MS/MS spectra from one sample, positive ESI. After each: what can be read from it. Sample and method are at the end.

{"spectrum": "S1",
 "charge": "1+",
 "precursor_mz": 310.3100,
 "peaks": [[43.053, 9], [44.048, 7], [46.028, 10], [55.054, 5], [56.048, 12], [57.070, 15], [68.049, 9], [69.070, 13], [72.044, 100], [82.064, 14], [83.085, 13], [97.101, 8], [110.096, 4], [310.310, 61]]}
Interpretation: C20H40NO+; most likely C20H39NO as [M+H]+. No structure assigned. Elutes at 7.0 min.
Assigned peaks: 43.053 C3H7+; 46.028 CH4NO+; 55.054 C4H7+; 56.048 C3H6N+; 57.070 C4H9+; 68.049 C4H6N+; 69.070 C5H9+; 72.044 C3H6NO+; 82.064 C5H8N+; 83.085 C6H11+; 97.101 C7H13+; 110.096 C7H12N+; 310.310 C20H40NO+ (precursor)
Ranked candidates for C20H39NO [M+H]+: CCCCCCCCCCCCCCCCCC=CC=NO (in silico), p=0.09; CC(=CC=NO)CCCC(C)CCCC(C)CCCC(C)C, p=0.09; not listed, p=0.82

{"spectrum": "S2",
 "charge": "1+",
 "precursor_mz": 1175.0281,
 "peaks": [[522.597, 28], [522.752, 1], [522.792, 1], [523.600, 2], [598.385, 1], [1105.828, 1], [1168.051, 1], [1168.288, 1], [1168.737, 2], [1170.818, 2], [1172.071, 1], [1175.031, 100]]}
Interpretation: Unknown. Elutes at 7.2 min.

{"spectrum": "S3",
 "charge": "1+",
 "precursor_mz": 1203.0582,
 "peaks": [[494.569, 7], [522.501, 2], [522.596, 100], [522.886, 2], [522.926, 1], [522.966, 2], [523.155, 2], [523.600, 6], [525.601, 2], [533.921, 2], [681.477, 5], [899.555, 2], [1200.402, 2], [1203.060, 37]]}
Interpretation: Not annotated. Elutes at 7.4 min.

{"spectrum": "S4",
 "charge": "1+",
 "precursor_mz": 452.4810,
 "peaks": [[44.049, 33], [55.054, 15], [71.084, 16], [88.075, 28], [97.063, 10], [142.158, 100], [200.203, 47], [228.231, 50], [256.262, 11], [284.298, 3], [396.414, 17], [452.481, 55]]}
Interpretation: Ion formula C30H62NO+; adduct and structure open. Elutes at 7.5 min.
Assigned peaks: 44.049 C2H6N+; 55.054 C4H7+; 71.084 C5H11+; 88.075 C4H10NO+; 142.158 C9H20N+; 228.231 C14H30NO+; 256.262 C16H34NO+ (C14H28 lost); 452.481 C30H62NO+ (precursor)
Ranked candidates for C30H61NO [M+H]+: N-octadecyldodecanamide, CCCCCCCCCCCCCCCCCCNC(=O)CCCCCCCCCCC, p=0.26; N-octyldocosanamide, CCCCCCCCCCCCCCCCCCCCCC(=O)NCCCCCCCC, p=0.05; N-dodecyloctadecanamide, CCCCCCCCCCCCCCCCCC(=O)NCCCCCCCCCCCC, p=0.03; N,N-dibutyldocosanamide, CCCCCCCCCCCCCCCCCCCCCC(=O)N(CCCC)CCCC, p=0.03; N-tetradecylhexadecanamide, CCCCCCCCCCCCCCCC(=O)NCCCCCCCCCCCCCC, p=0.03; not listed, p=0.60

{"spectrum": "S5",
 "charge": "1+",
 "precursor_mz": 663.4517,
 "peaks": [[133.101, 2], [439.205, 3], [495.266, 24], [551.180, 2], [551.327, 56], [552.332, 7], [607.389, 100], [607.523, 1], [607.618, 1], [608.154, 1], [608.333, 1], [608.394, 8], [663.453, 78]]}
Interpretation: Formula C42H63O4P, ion [M+H]+. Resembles Tris(2,4-di-tert-butylphenyl)phosphate (CC(C)(C)c1ccc(OP(=O)(Oc2ccc(C(C)(C)C)cc2C(C)(C)C)Oc2ccc(C(C)(C)C)cc2C(C)(C)C)c(C(C)(C)C)c1) but not peak for peak; possibly an isomer. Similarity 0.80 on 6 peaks. Elutes at 7.5 min.
Assigned peaks: 439.205 C26H32O4P+; 495.266 C30H40O4P+ (C12H24 lost); 551.327 C34H48O4P+ (C8H16 lost); 607.389 C38H56O4P+ (C4H8 lost); 663.453 C42H64O4P+ (precursor)

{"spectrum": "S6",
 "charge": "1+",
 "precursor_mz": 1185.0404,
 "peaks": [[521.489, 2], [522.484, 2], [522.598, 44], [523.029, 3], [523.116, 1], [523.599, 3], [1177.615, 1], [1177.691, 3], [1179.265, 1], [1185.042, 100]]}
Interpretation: No annotation. Elutes at 7.6 min.

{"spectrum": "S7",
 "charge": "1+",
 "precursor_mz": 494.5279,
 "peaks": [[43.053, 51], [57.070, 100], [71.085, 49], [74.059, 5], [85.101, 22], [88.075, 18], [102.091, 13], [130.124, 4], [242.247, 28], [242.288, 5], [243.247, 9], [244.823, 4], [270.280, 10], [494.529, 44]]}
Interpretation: C33H68NO+; most likely C33H67NO as [M+H]+. No structure assigned. Elutes at 7.7 min.
Assigned peaks: 43.053 C3H7+; 57.070 C4H9+; 71.085 C5H11+; 74.059 C3H8NO+; 85.101 C6H13+; 88.075 C4H10NO+; 102.091 C5H12NO+; 242.247 C15H32NO+; 270.280 C17H36NO+; 494.529 C33H68NO+ (precursor)

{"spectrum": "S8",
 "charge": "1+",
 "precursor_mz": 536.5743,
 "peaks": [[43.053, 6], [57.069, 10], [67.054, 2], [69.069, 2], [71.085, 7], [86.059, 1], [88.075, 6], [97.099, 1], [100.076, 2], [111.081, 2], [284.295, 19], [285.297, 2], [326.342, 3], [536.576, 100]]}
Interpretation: C36H74NO+; most likely C36H73NO as [M+H]+. No structure assigned. Elutes at 7.9 min.
Assigned peaks: 43.053 C3H7+; 57.069 C4H9+; 67.054 C5H7+; 69.069 C5H9+; 71.085 C5H11+; 86.059 C4H8NO+; 88.075 C4H10NO+; 100.076 C5H10NO+; 111.081 C7H11O+; 284.295 C18H38NO+; 326.342 C21H44NO+; 536.576 C36H74NO+ (precursor)
Ranked candidates for C36H73NO [M+H]+: N-octadecyloctadecanamide, CCCCCCCCCCCCCCCCCCNC(=O)CCCCCCCCCCCCCCCCC, p=0.30; CCCCCCCCCCCCCCCCCCNC(=O)CCCCCCCCCCCCCCC(C)C (in silico), p=0.05; 16-methyl-N-(16-methylheptadecyl)heptadecanamide, CC(C)CCCCCCCCCCCCCCCNC(=O)CCCCCCCCCCCCCCC(C)C, p=0.05; not listed, p=0.60

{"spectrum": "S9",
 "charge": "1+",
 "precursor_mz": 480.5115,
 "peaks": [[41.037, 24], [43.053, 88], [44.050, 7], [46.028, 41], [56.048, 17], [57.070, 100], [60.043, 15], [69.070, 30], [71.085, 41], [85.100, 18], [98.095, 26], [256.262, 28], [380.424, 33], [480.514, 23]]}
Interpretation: C32H66NO+; most likely C32H65NO as [M+H]+. No structure assigned. Elutes at 8.2 min.
Assigned peaks: 43.053 C3H7+; 44.050 C2H6N+; 46.028 CH4NO+; 57.070 C4H9+; 69.070 C5H9+; 71.085 C5H11+; 256.262 C16H34NO+; 380.424 C26H54N+ (C6H12O lost); 480.514 C32H66NO+ (precursor)
Ranked candidates for C32H65NO [M+H]+: CCCCCCCCCCCCCCCCN(C=O)CCCCCCCCCCCCCCC (in silico), p=0.16; N-hexadecylhexadecanamide, CCCCCCCCCCCCCCCCNC(=O)CCCCCCCCCCCCCCC, p=0.03; not listed, p=0.81

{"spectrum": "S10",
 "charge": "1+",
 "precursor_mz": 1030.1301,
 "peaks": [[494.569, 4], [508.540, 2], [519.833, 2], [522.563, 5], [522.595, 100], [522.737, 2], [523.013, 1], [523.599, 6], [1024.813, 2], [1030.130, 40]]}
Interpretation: Not annotated. Elutes at 8.9 min.

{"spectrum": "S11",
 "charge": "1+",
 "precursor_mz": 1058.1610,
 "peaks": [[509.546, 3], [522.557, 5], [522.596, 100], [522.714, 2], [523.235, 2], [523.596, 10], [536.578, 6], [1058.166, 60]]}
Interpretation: No annotation. Elutes at 8.9 min.

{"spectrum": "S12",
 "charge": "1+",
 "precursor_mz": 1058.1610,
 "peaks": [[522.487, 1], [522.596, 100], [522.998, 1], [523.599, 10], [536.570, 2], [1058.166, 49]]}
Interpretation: No confident match or formula. Elutes at 9.0 min.

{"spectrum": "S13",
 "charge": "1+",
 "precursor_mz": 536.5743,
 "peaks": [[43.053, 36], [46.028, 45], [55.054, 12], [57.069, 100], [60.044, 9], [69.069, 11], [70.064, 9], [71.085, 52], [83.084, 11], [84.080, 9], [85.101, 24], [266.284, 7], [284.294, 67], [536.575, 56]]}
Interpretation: C36H74NO+; most likely C36H73NO as [M+H]+. No structure assigned. Elutes at 9.1 min.
Assigned peaks: 43.053 C3H7+; 46.028 CH4NO+; 55.054 C4H7+; 57.069 C4H9+; 60.044 C2H6NO+; 69.069 C5H9+; 70.064 C4H8N+; 71.085 C5H11+; 83.084 C6H11+; 84.080 C5H10N+; 85.101 C6H13+; 266.284 C18H36N+; 284.294 C18H38NO+; 536.575 C36H74NO+ (precursor)
Ranked candidates for C36H73NO [M+H]+: N-octadecyloctadecanamide, CCCCCCCCCCCCCCCCCCNC(=O)CCCCCCCCCCCCCCCCC, p=0.34; N-octadecyloctadecan-1-imine oxide, CCCCCCCCCCCCCCCCCC=[N+]([O-])CCCCCCCCCCCCCCCCCC, p=0.07; 16-methyl-N-(16-methylheptadecyl)heptadecanamide, CC(C)CCCCCCCCCCCCCCCNC(=O)CCCCCCCCCCCCCCC(C)C, p=0.05; CCCCCCCCCCCCCCCCCCN(C=O)CCCCCCCCCCCCCCCCC (in silico), p=0.04; not listed, p=0.50

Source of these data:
Species: Phaeobacter piscinae
Acquired on: 6540 Q-TOF LC/MS
Preparation in this study: Cultures grown stagnant in IOCG medium at 25 C in 6-well plates, extracted, analysed by LC-MS/MS on an Agilent 6540 Q-TOF; five biological replicates per group.
Sample: genome: PRJNA266107; genotype: wild type; strain: S26; time: 72 h
Study: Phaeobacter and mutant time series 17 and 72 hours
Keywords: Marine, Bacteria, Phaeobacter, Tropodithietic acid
